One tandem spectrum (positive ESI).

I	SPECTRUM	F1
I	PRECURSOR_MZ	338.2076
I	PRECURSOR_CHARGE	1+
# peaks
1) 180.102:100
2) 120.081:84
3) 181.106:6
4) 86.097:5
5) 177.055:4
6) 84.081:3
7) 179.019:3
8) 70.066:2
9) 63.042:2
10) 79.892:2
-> Ion formula probably C17H28N3O4+. This ion alone may not settle the call. (p = 0.61). tR 3.3 min.
Peaks: 86.097 C5H12N+; 120.081 C8H10N+; 180.102 C10H14NO2+
